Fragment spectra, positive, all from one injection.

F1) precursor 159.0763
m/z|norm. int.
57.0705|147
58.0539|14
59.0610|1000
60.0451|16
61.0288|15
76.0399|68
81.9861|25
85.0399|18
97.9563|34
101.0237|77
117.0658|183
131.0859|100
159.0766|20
The ion is C6H11N2O3+. RT 17 s.
Peak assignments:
159.0766 C6H11N2O3+ precursor
117.0658 C4H9N2O2+ (C2H2O lost)
101.0237 C4H5O3+ (C2H6N2 lost)
76.0399 C2H6NO2+ (C4H5NO lost)
59.0610 C2H7N2+ (C4H4O3 lost)
57.0705 C4H9+ (C2H2N2O3 lost)

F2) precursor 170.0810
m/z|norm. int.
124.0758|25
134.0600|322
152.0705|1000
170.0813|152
C8H11NO3, seen as [M+H]+; assigned to pyridoxine, Cc1ncc(CO)c(CO)c1O. Class: Pyridines and derivatives. RT 57 s.
Structure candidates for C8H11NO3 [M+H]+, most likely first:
pyridoxine, Cc1ncc(CO)c(CO)c1O (91%)
something else (9%)
Peak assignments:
170.0813 C8H12NO3+ precursor
152.0705 C8H10NO2+ (H2O lost)
134.0600 C8H8NO+ (2 H2O lost)

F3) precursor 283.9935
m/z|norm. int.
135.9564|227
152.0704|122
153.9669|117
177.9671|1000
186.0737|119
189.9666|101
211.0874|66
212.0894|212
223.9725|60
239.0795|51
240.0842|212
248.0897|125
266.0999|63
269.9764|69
No annotation. RT 57 s.

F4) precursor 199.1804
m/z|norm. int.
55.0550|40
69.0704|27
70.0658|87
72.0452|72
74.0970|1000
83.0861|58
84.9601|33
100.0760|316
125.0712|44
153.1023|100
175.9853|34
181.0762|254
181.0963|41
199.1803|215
Likely formula C11H22N2O ([M+H]+, ion C11H23N2O+). Class: Organic carbonic acids and derivatives. RT 58 s.
Structure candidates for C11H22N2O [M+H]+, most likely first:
3-cyclohexyl-1,1-diethylurea, CCN(CC)C(=O)NC1CCCCC1 (20%)
something else (80%)
Peak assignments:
199.1803 C11H23N2O+ precursor
100.0760 C5H10NO+ (C6H13N lost)
83.0861 C6H11+ (C5H12N2O lost)
74.0970 C4H12N+ (C7H11NO lost)
72.0452 C3H6NO+ (C8H17N lost)
70.0658 C4H8N+ (C7H15NO lost)
55.0550 C4H7+ (C7H16N2O lost)

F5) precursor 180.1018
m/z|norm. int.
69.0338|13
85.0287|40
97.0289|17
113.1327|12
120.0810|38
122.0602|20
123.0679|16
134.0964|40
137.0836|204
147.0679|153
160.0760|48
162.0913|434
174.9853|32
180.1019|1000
The ion is C10H14NO2+. RT 58 s.
Peak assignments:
180.1019 C10H14NO2+ precursor
162.0913 C10H12NO+ (H2O lost)
147.0679 C9H9NO+•
137.0836 C8H11NO+•
134.0964 C9H12N+ (CH2O2 lost)
122.0602 C7H8NO+ (C3H6O lost)
120.0810 C8H10N+ (C2H4O2 lost)
85.0287 C4H5O2+ (C6H9N lost)

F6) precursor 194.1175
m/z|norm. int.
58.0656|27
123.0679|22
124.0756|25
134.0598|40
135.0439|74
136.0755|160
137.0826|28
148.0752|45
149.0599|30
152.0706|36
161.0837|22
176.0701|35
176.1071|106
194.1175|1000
The ion is C11H16NO2+. RT 58 s.
Structure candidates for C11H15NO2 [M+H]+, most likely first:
CC(=O)CC(C)Nc1ccc(O)cc1 (34%)
something else (66%)
Peak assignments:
194.1175 C11H16NO2+ precursor
176.1071 C11H14NO+ (H2O lost)
161.0837 C10H11NO+•
152.0706 C8H10NO2+ (C3H6 lost)
149.0599 C9H9O2+ (C2H7N lost)
148.0752 C9H10NO+ (C2H6O lost)
136.0755 C8H10NO+ (C3H6O lost)
135.0439 C8H7O2+ (C3H9N lost)
134.0598 C8H8NO+ (C3H8O lost)
124.0756 C7H10NO+ (C4H6O lost)
123.0679 C7H9NO+•
58.0656 C3H8N+ (C8H8O2 lost)

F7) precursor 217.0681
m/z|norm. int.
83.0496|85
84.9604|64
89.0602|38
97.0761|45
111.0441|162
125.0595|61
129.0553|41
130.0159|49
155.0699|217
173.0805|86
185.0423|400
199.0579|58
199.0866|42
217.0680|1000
Likely formula C7H14O6 ([M+Na]+, ion C7H14NaO6+). RT 59 s.
Peak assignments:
217.0680 C7H14NaO6+ precursor
199.0579 C7H12NaO5+ (H2O lost)
185.0423 C6H10NaO5+ (CH4O lost)
129.0553 C6H9O3+ (CH5NaO3 lost)
125.0595 C7H9O2+ (H5NaO4 lost)
111.0441 C6H7O2+ (CH7NaO4 lost)
89.0602 C4H9O2+ (C3H5NaO4 lost)
83.0496 C5H7O+ (C2H7NaO5 lost)

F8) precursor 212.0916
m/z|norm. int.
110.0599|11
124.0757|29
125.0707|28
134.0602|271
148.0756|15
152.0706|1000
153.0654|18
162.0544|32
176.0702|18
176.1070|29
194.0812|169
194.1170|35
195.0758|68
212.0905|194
The ion is C10H14NO4+. May be an in-source fragment of F3. RT 59 s.
Peak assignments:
212.0905 C10H14NO4+ precursor
194.0812 C10H12NO3+ (H2O lost)
152.0706 C8H10NO2+ (C2H4O2 lost)
134.0602 C8H8NO+ (C2H6O3 lost)

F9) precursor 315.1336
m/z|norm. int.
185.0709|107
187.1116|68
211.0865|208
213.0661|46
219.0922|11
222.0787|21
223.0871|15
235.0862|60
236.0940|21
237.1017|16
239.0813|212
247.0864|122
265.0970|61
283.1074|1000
Likely formula C17H18N2O4 ([M+H]+, ion C17H19N2O4+). Class: Harmala alkaloids. RT 59 s.
Structure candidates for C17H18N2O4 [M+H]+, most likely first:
COC(CC(=O)c1nccc2c1[nH]c1ccccc12)C(O)CO (in silico) (18%)
something else (82%)
Peak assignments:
283.1074 C16H15N2O3+ (CH4O lost)
265.0970 C16H13N2O2+ (CH6O2 lost)
247.0864 C16H11N2O+ (CH8O3 lost)
239.0813 C14H11N2O2+ (C3H8O2 lost)
235.0862 C15H11N2O+ (C2H8O3 lost)
213.0661 C12H9N2O2+ (C5H10O2 lost)
211.0865 C13H11N2O+ (C4H8O3 lost)
187.1116 C13H15O+ (C4H4N2O3 lost)
185.0709 C11H9N2O+ (C6H10O3 lost)

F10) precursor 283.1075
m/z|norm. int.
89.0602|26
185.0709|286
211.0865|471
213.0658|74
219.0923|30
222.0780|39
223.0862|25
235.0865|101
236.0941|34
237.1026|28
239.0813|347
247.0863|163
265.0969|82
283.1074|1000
The ion is C16H15N2O3+. Possibly an in-source product of F9. RT 60 s.
Peak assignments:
283.1074 C16H15N2O3+ precursor
265.0969 C16H13N2O2+ (H2O lost)
247.0863 C16H11N2O+ (2 H2O lost)
239.0813 C14H11N2O2+ (C2H4O lost)
237.1026 C15H13N2O+ (CH2O2 lost)
235.0865 C15H11N2O+ (CH4O2 lost)
223.0862 C14H11N2O+ (C2H4O2 lost)
219.0923 C15H11N2+ (CH2O2 + H2O lost)
213.0658 C12H9N2O2+ (C4H6O lost)
211.0865 C13H11N2O+ (C3H4O2 lost)
185.0709 C11H9N2O+ (C5H6O2 lost)

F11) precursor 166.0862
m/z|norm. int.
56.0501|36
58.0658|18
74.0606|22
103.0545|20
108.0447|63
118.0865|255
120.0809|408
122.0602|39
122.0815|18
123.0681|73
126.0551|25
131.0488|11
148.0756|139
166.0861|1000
Likely formula C9H11NO2 ([M+H]+, ion C9H12NO2+). RT 60 s.
Structure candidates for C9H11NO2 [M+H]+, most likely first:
Phenylalanine, NC(Cc1ccccc1)C(=O)O (20%)
1-(4-hydroxyanilino)propan-2-one, CC(=O)CNc1ccc(O)cc1 (3%)
something else (77%)
Peak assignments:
166.0861 C9H12NO2+ precursor
148.0756 C9H10NO+ (H2O lost)
126.0551 C6H8NO2+ (C3H4 lost)
123.0681 C7H9NO+•
122.0602 C7H8NO+ (C2H4O lost)
120.0809 C8H10N+ (CH2O2 lost)
108.0447 C6H6NO+ (C3H6O lost)
103.0545 C8H7+ (CH5NO2 lost)
74.0606 C3H8NO+ (C6H4O lost)
58.0658 C3H8N+ (C6H4O2 lost)
56.0501 C3H6N+ (C6H6O2 lost)

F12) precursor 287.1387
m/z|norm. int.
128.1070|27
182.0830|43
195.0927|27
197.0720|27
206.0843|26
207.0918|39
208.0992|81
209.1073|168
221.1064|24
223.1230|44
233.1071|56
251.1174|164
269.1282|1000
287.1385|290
Likely formula C16H18N2O3 ([M+H]+, ion C16H19N2O3+). Class: Harmala alkaloids. RT 61 s.
Structure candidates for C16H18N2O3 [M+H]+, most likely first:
5-(9H-pyrido[3,4-b]indol-1-yl)pentane-1,2,5-triol, OCC(O)CCC(O)c1nccc2c1[nH]c1ccccc12 (in silico) (7%)
CC(C(O)CO)C(O)c1nccc2c1[nH]c1ccccc12 (in silico) (5%)
OCC(O)C(O)CCc1nccc2c1[nH]c1ccccc12 (in silico) (3%)
something else (85%)
Peak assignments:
287.1385 C16H19N2O3+ precursor
269.1282 C16H17N2O2+ (H2O lost)
251.1174 C16H15N2O+ (2 H2O lost)
233.1071 C16H13N2+ (3 H2O lost)
223.1230 C15H15N2+ (CH2O2 + H2O lost)
209.1073 C14H13N2+ (C2H6O3 lost)

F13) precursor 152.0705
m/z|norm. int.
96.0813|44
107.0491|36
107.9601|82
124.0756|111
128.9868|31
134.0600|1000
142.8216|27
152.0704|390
The ion is C8H10NO2+. RT 74 s.
Peak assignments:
152.0704 C8H10NO2+ precursor
134.0600 C8H8NO+ (H2O lost)
124.0756 C7H10NO+ (CO lost)
96.0813 C6H10N+ (C2O2 lost)

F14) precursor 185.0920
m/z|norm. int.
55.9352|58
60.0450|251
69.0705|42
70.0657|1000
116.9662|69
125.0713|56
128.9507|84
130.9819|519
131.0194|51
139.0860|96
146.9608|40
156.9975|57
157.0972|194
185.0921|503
The ion is C8H13N2O3+. Class: Carboxylic acids and derivatives. RT 76 s.
Structure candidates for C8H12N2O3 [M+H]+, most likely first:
O=C1NC(CO)C(=O)N2CCCC12 (47%)
something else (53%)
Peak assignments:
185.0921 C8H13N2O3+ precursor
157.0972 C7H13N2O2+ (CO lost)
139.0860 C7H11N2O+ (CH2O2 lost)
125.0713 C6H9N2O+ (C2H4O2 lost)
70.0657 C4H8N+ (C4H5NO3 lost)
69.0705 C5H9+ (C3H4N2O3 lost)
60.0450 C2H6NO+ (C6H7NO2 lost)

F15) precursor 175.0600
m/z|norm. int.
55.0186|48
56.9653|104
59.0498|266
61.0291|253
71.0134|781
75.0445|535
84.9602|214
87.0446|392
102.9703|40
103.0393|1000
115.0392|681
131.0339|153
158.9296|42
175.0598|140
The ion is C7H11O5+. RT 97 s.
Peak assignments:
175.0598 C7H11O5+ precursor
131.0339 C5H7O4+ (C2H4O lost)
115.0392 C5H7O3+ (C2H4O2 lost)
103.0393 C4H7O3+ (C3H4O2 lost)
87.0446 C4H7O2+ (C3H4O3 lost)
75.0445 C3H7O2+ (C4H4O3 lost)
71.0134 C3H3O2+ (C4H8O3 lost)
61.0291 C2H5O2+ (C5H6O3 lost)
59.0498 C3H7O+ (C4H4O4 lost)
55.0186 C3H3O+ (C4H8O4 lost)

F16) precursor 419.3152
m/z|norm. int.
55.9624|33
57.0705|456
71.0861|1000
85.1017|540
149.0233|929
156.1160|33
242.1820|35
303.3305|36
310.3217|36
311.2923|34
Formula only (level 4): C26H42O4, [M+H]+. RT 99 s.
Peak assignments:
149.0233 C8H5O3+
85.1017 C6H13+
71.0861 C5H11+
57.0705 C4H9+

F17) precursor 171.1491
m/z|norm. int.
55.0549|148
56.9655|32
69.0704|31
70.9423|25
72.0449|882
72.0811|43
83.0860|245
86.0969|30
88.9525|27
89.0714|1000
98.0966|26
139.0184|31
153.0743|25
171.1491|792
Likely formula C9H18N2O ([M+H]+, ion C9H19N2O+). RT 109 s.
Structure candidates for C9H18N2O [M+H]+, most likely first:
3-Cyclohexyl-1,1-dimethylurea, CN(C)C(=O)NC1CCCCC1 (38%)
something else (62%)
Peak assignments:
171.1491 C9H19N2O+ precursor
89.0714 C3H9N2O+ (C6H10 lost)
83.0860 C6H11+ (C3H8N2O lost)
72.0811 C4H10N+ (C5H9NO lost)
72.0449 C3H6NO+ (C6H13N lost)
55.0549 C4H7+ (C5H12N2O lost)

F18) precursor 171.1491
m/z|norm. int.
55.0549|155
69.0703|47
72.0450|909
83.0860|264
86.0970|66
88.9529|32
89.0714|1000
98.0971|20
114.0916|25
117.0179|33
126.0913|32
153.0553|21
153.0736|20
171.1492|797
Likely formula C9H18N2O ([M+H]+, ion C9H19N2O+). RT 135 s.
Structure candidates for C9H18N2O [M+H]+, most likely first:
3-Cyclohexyl-1,1-dimethylurea, CN(C)C(=O)NC1CCCCC1 (38%)
something else (62%)
Peak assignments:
171.1492 C9H19N2O+ precursor
89.0714 C3H9N2O+ (C6H10 lost)
86.0970 C5H12N+ (C4H7NO lost)
83.0860 C6H11+ (C3H8N2O lost)
72.0450 C3H6NO+ (C6H13N lost)
69.0703 C5H9+ (C4H10N2O lost)
55.0549 C4H7+ (C5H12N2O lost)

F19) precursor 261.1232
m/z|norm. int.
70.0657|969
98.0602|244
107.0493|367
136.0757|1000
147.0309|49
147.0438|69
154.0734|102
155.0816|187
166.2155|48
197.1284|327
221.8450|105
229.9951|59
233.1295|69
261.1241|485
Putatively cyclo(tyrosyl-prolyl) (C14H16N2O3, [M+H]+): O=C1C(Cc2ccc(O)cc2)N=C(O)C2CCCN12. Compound class: Organic acids and derivatives > Carboxylic acids and derivatives. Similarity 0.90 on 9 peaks. RT 149 s.
Peak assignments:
261.1241 C14H17N2O3+ precursor
233.1295 C13H17N2O2+ (CO lost)
155.0816 C7H11N2O2+ (C7H6O lost)
154.0734 C7H10N2O2+•
147.0438 C9H7O2+ (C5H10N2O lost)
136.0757 C8H10NO+ tyrosine immonium
107.0493 C7H7O+ hydroxybenzyl
98.0602 C5H8NO+ (C9H9NO2 lost)
70.0657 C4H8N+ pyrrolinium (proline/pyrrolidine immonium)

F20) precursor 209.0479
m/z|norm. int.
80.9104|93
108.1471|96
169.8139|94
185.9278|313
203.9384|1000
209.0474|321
Not annotated. RT 167 s.

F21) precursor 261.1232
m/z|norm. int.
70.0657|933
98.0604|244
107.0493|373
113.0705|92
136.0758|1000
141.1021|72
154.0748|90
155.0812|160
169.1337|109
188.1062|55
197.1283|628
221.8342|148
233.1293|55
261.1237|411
C14H16N2O3, [M+H]+: cyclo(tyrosyl-prolyl) or an isomer (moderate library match). O=C1C(Cc2ccc(O)cc2)N=C(O)C2CCCN12. Belongs to Carboxylic acids and derivatives. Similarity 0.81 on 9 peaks. RT 175 s.
Peak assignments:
261.1237 C14H17N2O3+ precursor
233.1293 C13H17N2O2+ (CO lost)
155.0812 C7H11N2O2+ (C7H6O lost)
136.0758 C8H10NO+ (C6H7NO2 lost)
113.0705 C5H9N2O+ (C9H8O2 lost)
107.0493 C7H7O+ (C7H10N2O2 lost)
98.0604 C5H8NO+ (C9H9NO2 lost)
70.0657 C4H8N+ (C10H9NO3 lost)

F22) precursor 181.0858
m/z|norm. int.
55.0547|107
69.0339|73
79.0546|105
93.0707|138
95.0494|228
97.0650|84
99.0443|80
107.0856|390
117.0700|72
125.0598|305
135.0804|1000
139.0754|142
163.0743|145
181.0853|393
The ion is C10H13O3+. RT 209 s.
Peak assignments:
181.0853 C10H13O3+ precursor
139.0754 C8H11O2+ (C2H2O lost)
135.0804 C9H11O+ (CH2O2 lost)
125.0598 C7H9O2+ (C3H4O lost)
117.0700 C9H9+ (CH2O2 + H2O lost)
107.0856 C8H11+ (C2H2O3 lost)
99.0443 C5H7O2+ (C5H6O lost)
97.0650 C6H9O+ (C4H4O2 lost)
95.0494 C6H7O+ (C4H6O2 lost)
93.0707 C7H9+ (C3H4O3 lost)
79.0546 C6H7+ (C4H6O3 lost)
69.0339 C4H5O+ (C6H8O2 lost)
55.0547 C4H7+ (C6H6O3 lost)

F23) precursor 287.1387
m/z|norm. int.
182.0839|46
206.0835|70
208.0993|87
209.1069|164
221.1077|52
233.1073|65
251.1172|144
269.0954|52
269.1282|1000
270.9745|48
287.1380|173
Likely formula C16H18N2O3 ([M+H]+, ion C16H19N2O3+). Class: Harmala alkaloids. RT 226 s.
Structure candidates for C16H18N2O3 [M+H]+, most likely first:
OCC(O)C(O)CCc1nccc2c1[nH]c1ccccc12 (in silico) (11%)
something else (89%)
Peak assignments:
287.1380 C16H19N2O3+ precursor
269.1282 C16H17N2O2+ (H2O lost)
233.1073 C16H13N2+ (3 H2O lost)
221.1077 C15H13N2+ (CH6O3 lost)
209.1069 C14H13N2+ (C2H6O3 lost)

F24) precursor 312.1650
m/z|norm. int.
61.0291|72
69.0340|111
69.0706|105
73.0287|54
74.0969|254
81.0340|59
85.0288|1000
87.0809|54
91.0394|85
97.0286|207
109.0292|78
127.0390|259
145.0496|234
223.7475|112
The ion is C12H26NO8+. RT 227 s.
Peak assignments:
145.0496 C6H9O4+ (C6H17NO4 lost)
127.0390 C6H7O3+ (C6H19NO5 lost)
109.0292 C6H5O2+
97.0286 C5H5O2+
91.0394 C3H7O3+
87.0809 C5H11O+
85.0288 C4H5O2+
81.0340 C5H5O+
73.0287 C3H5O2+
69.0706 C5H9+
69.0340 C4H5O+
61.0291 C2H5O2+

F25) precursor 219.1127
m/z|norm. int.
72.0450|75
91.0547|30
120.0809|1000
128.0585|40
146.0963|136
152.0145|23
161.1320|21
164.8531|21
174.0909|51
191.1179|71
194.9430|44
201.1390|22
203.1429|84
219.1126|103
The ion is C12H15N2O2+. Class: Carboxylic acids and derivatives. RT 237 s.
Structure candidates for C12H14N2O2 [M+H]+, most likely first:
Cyclo(L-Phe-Ala), CC1NC(=O)C(Cc2ccccc2)NC1=O (46%)
something else (54%)
Peak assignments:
219.1126 C12H15N2O2+ precursor
191.1179 C11H15N2O+ (CO lost)
174.0909 C11H12NO+ (CH3NO lost)
146.0963 C10H12N+ (C2H3NO2 lost)
120.0809 C8H10N+ (C4H5NO2 lost)
72.0450 C3H6NO+ (C9H9NO lost)

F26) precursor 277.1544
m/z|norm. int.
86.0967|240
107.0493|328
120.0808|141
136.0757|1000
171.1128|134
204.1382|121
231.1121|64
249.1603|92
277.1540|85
[M+H]+, C15H20N2O3, CC(C)CC1NC(=O)C(Cc2ccc(O)cc2)NC1=O, Cyclo(Tyr-Leu) [level 2] Regioisomers cannot be ruled out by MS2. (Organic acids and derivatives > Carboxylic acids and derivatives). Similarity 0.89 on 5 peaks. RT 239 s.
Peak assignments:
277.1540 C15H21N2O3+ precursor
204.1382 C13H18NO+ (C2H3NO2 lost)
171.1128 C8H15N2O2+ (C7H6O lost)
136.0757 C8H10NO+ (C7H11NO2 lost)
107.0493 C7H7O+ (C8H14N2O2 lost)
86.0967 C5H12N+ (C10H9NO3 lost)

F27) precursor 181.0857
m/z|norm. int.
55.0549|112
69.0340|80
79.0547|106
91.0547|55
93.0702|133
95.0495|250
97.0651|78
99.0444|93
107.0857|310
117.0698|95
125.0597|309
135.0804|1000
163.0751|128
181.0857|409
The ion is C10H13O3+. RT 246 s.
Peak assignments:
181.0857 C10H13O3+ precursor
163.0751 C10H11O2+ (H2O lost)
135.0804 C9H11O+ (CH2O2 lost)
125.0597 C7H9O2+ (C3H4O lost)
117.0698 C9H9+ (CH2O2 + H2O lost)
107.0857 C8H11+ (C2H2O3 lost)
99.0444 C5H7O2+ (C5H6O lost)
97.0651 C6H9O+ (C4H4O2 lost)
95.0495 C6H7O+ (C4H6O2 lost)
93.0702 C7H9+ (C3H4O3 lost)
91.0547 C7H7+ (C3H6O3 lost)
79.0547 C6H7+ (C4H6O3 lost)
69.0340 C4H5O+ (C6H8O2 lost)
55.0549 C4H7+ (C6H6O3 lost)

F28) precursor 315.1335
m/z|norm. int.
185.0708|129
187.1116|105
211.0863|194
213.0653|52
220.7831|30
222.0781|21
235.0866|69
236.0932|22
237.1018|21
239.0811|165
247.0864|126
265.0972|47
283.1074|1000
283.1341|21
Likely formula C17H18N2O4 ([M+H]+, ion C17H19N2O4+). Class: Harmala alkaloids. RT 247 s.
Structure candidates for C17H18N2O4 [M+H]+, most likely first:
COC(CC(=O)c1nccc2c1[nH]c1ccccc12)C(O)CO (in silico) (18%)
something else (82%)
Peak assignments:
283.1074 C16H15N2O3+ (CH4O lost)
265.0972 C16H13N2O2+ (CH6O2 lost)
247.0864 C16H11N2O+ (CH8O3 lost)
239.0811 C14H11N2O2+ (C3H8O2 lost)
235.0866 C15H11N2O+ (C2H8O3 lost)
213.0653 C12H9N2O2+ (C5H10O2 lost)
211.0863 C13H11N2O+ (C4H8O3 lost)
187.1116 C13H15O+ (C4H4N2O3 lost)
185.0708 C11H9N2O+ (C6H10O3 lost)

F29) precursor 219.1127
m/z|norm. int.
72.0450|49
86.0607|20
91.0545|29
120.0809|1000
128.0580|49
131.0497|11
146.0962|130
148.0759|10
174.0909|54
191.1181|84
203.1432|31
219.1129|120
The ion is C12H15N2O2+. Class: Carboxylic acids and derivatives. RT 258 s.
Structure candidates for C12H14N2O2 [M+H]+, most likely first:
Cyclo(L-Phe-Ala), CC1NC(=O)C(Cc2ccccc2)NC1=O (46%)
something else (54%)
Peak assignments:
219.1129 C12H15N2O2+ precursor
191.1181 C11H15N2O+ (CO lost)
174.0909 C11H12NO+ (CH3NO lost)
146.0962 C10H12N+ (C2H3NO2 lost)
120.0809 C8H10N+ (C4H5NO2 lost)
72.0450 C3H6NO+ (C9H9NO lost)

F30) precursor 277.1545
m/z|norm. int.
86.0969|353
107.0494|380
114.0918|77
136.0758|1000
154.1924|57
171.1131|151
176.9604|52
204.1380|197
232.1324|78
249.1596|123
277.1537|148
Level 2: Cyclo(Tyr-Leu) | C15H20N2O3 | [M+H]+ | CC(C)CC1NC(=O)C(Cc2ccc(O)cc2)NC1=O Regioisomers cannot be ruled out by MS2. Class: Organic acids and derivatives / Carboxylic acids and derivatives. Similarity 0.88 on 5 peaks. RT 260 s.
Peak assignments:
277.1537 C15H21N2O3+ precursor
204.1380 C13H18NO+ (C2H3NO2 lost)
171.1131 C8H15N2O2+ (C7H6O lost)
136.0758 C8H10NO+ (C7H11NO2 lost)
107.0494 C7H7O+ (C8H14N2O2 lost)
86.0969 C5H12N+ (C10H9NO3 lost)

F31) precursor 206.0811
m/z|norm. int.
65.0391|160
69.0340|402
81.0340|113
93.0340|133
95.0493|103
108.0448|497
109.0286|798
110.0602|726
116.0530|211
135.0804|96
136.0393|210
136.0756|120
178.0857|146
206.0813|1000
The ion is C11H12NO3+. RT 265 s.
Structure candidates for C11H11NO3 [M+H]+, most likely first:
1-(4-hydroxyphenyl)-3-methylpyrrolidine-2,5-dione, CC1CC(=O)N(c2ccc(O)cc2)C1=O (16%)
1-(4-hydroxyphenyl)piperidine-2,6-dione, O=C1CCCC(=O)N1c1ccc(O)cc1 (3%)
something else (81%)
Peak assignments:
206.0813 C11H12NO3+ precursor
178.0857 C10H12NO2+ (CO lost)
136.0756 C8H10NO+ (C3H2O2 lost)
136.0393 C7H6NO2+ (C4H6O lost)
135.0804 C9H11O+ (C2HNO2 lost)
110.0602 C6H8NO+ (C5H4O2 lost)
109.0286 C6H5O2+ (C5H7NO lost)
108.0448 C6H6NO+ (C5H6O2 lost)
95.0493 C6H7O+ (C5H5NO2 lost)
93.0340 C6H5O+ (C5H7NO2 lost)
81.0340 C5H5O+ (C6H7NO2 lost)
69.0340 C4H5O+ (C7H7NO2 lost)
65.0391 C5H5+ (C6H7NO3 lost)

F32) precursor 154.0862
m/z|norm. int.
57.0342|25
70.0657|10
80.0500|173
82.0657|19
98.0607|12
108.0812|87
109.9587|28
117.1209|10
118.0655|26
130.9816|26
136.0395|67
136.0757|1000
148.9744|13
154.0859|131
Likely formula C8H11NO2 ([M+H]+, ion C8H12NO2+). RT 269 s.
Structure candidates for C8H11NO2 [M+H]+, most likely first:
1-[5-(hydroxymethyl)-1H-pyrrol-2-yl]propan-1-one, CCC(=O)c1ccc(CO)[nH]1 (7%)
4-(1H-pyrrol-2-yl)butanoic acid, O=C(O)CCCc1ccc[nH]1 (4%)
something else (89%)
Peak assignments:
154.0859 C8H12NO2+ precursor
136.0757 C8H10NO+ (H2O lost)
108.0812 C7H10N+ (CH2O2 lost)
80.0500 C5H6N+ (C3H6O2 lost)

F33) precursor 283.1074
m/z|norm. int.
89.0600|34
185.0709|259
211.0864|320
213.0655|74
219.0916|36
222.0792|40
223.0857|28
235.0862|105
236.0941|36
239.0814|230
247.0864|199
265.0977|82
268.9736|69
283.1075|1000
The ion is C16H15N2O3+. RT 273 s.
Peak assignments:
283.1075 C16H15N2O3+ precursor
265.0977 C16H13N2O2+ (H2O lost)
247.0864 C16H11N2O+ (2 H2O lost)
239.0814 C14H11N2O2+ (C2H4O lost)
236.0941 C15H12N2O+•
235.0862 C15H11N2O+ (CH4O2 lost)
222.0792 C14H10N2O+•
219.0916 C15H11N2+ (CH2O2 + H2O lost)
213.0655 C12H9N2O2+ (C4H6O lost)
211.0864 C13H11N2O+ (C3H4O2 lost)
185.0709 C11H9N2O+ (C5H6O2 lost)

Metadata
Source: Bacillus subtilis
Instrument: Q Exactive HF
Study design: Native metabolomics of exometabolomes from Bacillus subtilis, Botrytis cinerea and their co-culture, probed with Bacillus extracellular matrix proteins. The design compares the co-culture with each monoculture to study antagonism.
This injection: treatment: monoculture; method: native metabolomics, Q Exactive HF
Study: 20220712- Native metabolomics
